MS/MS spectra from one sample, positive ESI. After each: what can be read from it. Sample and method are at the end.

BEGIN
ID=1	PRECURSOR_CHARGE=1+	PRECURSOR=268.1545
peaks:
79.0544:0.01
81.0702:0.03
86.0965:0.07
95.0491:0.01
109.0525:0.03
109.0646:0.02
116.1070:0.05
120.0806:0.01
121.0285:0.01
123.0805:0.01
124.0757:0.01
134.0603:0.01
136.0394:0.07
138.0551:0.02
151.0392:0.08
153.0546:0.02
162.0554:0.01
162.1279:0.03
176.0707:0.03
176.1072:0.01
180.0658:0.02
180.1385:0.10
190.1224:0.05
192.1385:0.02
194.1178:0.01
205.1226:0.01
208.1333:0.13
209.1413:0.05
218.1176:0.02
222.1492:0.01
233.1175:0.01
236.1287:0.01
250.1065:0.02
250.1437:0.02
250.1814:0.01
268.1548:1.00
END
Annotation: Fragments: 208.1333 C12H18NO2+, 180.1385 C11H18NO+, 151.0392 C8H7O3+, 136.0394 C7H6NO2+, 116.1070 C6H14NO+, 86.0965 C5H12N+. The ion is C14H22NO4+. (p = 0.99). Observed at 223 s.

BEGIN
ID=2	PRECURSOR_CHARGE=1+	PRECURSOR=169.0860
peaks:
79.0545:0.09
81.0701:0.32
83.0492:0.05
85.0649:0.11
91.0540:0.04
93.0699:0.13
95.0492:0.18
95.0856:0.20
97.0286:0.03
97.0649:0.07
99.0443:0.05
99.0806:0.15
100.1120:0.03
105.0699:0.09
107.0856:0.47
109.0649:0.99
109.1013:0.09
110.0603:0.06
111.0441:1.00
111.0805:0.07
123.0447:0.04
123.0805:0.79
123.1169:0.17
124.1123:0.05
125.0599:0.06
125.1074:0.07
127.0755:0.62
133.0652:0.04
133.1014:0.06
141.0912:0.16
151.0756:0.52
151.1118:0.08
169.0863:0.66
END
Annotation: Peaks explained: 151.0756 C9H11O2+, 127.0755 C7H11O2+, 123.0805 C8H11O+, 111.0441 C6H7O2+, 109.0649 C7H9O+, 107.0856 C8H11+. The ion is C9H13O3+. (p = 1.00). Observed at 224 s.
Ranked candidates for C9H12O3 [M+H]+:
  3-methyl-2-(3-oxobutyl)-2H-furan-5-one, CC(=O)CCC1OC(=O)C=C1C, p=0.18
  Epoxyoxophorone, CC1(C)CC(=O)C2OC2(C)C1=O, p=0.04
  2-(3-oxobutyl)cyclopentane-1,3-dione, CC(=O)CCC1C(=O)CCC1=O, p=0.03
  CC(=O)CCC1=C(C)COC1=O (in silico), p=0.03
  not listed, p=0.72

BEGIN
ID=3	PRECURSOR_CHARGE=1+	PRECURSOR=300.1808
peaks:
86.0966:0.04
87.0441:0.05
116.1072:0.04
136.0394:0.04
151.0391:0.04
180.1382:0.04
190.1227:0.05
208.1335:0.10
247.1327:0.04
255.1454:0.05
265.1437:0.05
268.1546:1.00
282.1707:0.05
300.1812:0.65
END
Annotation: Fragments: 282.1707 C15H24NO4+, 268.1546 C14H22NO4+, 265.1437 C15H21O4+, 208.1335 C12H18NO2+, 190.1227 C12H16NO+, 87.0441 C4H7O2+. The ion is C15H26NO5+. (p = 1.00). Observed at 224 s.

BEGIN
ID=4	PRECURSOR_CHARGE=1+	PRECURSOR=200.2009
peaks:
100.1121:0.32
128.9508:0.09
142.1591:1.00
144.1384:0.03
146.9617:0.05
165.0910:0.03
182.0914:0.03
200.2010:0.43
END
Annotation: Main product ions: 142.1591 C9H20N+, 100.1121 C6H14N+. C12H26NO+; most likely C12H25NO as [M+H]+. No structure assigned. (p = 0.96). Observed at 226 s.
Ranked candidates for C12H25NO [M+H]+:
  4-(dibutylamino)butan-2-one, CCCCN(CCCC)CCC(C)=O, p=0.11
  not listed, p=0.89

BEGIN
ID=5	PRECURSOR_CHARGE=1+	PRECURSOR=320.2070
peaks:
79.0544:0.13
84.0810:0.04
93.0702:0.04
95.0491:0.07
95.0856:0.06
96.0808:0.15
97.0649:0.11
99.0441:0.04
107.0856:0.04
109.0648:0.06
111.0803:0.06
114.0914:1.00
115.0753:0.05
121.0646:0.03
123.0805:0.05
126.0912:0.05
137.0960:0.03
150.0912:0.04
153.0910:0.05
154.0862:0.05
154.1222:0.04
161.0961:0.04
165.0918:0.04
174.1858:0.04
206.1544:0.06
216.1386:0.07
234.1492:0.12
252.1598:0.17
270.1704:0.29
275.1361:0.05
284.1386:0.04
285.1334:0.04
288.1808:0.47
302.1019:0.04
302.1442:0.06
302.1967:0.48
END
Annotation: Fragment formulas: 302.1967 C15H28NO5+, 288.1808 C14H26NO5+, 270.1704 C14H24NO4+, 252.1598 C14H22NO3+, 114.0914 C6H12NO+, 96.0808 C6H10N+. C15H30NO6+; most likely C15H29NO6 as [M+H]+. No structure assigned. (p = 0.90). Observed at 227 s.

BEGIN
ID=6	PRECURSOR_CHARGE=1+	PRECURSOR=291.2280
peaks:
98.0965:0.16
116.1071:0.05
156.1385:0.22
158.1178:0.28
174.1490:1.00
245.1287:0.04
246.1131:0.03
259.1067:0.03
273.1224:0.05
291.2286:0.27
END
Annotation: Assigned ions: 174.1490 C9H20NO2+, 158.1178 C8H16NO2+. C14H31N2O4+; most likely C14H30N2O4 as [M+H]+. No structure assigned. Class: Carboxylic acids and derivatives. (p = 0.94). Observed at 227 s.

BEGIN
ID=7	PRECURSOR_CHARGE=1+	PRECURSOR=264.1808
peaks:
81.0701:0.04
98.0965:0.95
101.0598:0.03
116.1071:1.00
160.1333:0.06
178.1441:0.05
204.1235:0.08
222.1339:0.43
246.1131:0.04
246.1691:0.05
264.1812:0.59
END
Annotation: The ion is C12H26NO5+. (p = 0.97). Observed at 228 s.

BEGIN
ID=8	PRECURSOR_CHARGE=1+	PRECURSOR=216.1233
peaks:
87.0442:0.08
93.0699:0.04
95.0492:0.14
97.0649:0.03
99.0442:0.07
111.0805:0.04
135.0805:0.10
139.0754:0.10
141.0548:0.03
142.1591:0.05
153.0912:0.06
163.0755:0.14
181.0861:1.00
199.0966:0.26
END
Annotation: Peaks explained: 199.0966 C10H15O4+, 181.0861 C10H13O3+, 163.0755 C10H11O2+, 139.0754 C8H11O2+, 135.0805 C9H11O+, 95.0492 C6H7O+. The ion is C10H18NO4+. (p = 1.00). Observed at 232 s.

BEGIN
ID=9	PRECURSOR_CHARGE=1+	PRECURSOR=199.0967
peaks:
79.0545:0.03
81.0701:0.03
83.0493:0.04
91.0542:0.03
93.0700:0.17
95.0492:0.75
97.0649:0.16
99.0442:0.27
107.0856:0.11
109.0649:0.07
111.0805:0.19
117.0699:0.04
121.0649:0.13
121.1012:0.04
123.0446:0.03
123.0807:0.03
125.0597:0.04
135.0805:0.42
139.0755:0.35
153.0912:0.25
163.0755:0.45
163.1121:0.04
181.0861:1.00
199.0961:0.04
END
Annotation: Fragment formulas: 181.0861 C10H13O3+, 163.0755 C10H11O2+, 95.0492 C6H7O+. The ion is C10H15O4+. (p = 1.00) May be an in-source fragment of scan 8. Observed at 233 s.

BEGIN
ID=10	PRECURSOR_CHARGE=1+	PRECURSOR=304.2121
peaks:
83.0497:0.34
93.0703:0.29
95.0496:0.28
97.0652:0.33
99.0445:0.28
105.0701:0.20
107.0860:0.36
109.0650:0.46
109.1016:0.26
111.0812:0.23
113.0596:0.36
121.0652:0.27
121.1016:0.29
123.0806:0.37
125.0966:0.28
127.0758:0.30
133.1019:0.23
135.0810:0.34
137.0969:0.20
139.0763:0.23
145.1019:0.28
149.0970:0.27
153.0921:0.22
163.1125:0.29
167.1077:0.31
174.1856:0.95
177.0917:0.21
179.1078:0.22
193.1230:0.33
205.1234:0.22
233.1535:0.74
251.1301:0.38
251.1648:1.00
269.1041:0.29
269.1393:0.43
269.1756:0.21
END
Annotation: Fragment formulas: 251.1648 C15H23O3+, 233.1535 C15H21O2+, 174.1856 C10H24NO+, 109.0650 C7H9O+. The ion is C15H30NO5+. (p = 0.91). Observed at 236 s.

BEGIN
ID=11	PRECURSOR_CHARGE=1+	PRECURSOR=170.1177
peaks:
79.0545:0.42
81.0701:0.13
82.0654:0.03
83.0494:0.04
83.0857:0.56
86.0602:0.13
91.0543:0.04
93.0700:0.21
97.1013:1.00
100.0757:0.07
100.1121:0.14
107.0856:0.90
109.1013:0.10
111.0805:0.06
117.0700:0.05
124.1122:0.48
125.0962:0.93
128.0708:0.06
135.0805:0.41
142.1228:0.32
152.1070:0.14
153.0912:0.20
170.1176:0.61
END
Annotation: Assigned ions: 125.0962 C8H13O+, 97.1013 C7H13+. The ion is C9H16NO2+. (p = 1.00). Observed at 240 s.

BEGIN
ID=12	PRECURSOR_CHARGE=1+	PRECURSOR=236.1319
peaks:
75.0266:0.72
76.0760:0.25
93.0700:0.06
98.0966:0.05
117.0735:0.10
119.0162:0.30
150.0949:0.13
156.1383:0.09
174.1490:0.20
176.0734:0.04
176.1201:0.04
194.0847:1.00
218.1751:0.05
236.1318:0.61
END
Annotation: Assigned ions: 194.0847 C7H16NO3S+, 119.0162 C4H7O2S+, 76.0760 C3H10NO+, 75.0266 C3H7S+. Formula C10H21NO3S ([M+H]+), rings plus double bonds: 1. No structure assigned. Observed at 241 s.

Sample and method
Source given for the study: environmental samples
Acquired on: Q Exactive
Study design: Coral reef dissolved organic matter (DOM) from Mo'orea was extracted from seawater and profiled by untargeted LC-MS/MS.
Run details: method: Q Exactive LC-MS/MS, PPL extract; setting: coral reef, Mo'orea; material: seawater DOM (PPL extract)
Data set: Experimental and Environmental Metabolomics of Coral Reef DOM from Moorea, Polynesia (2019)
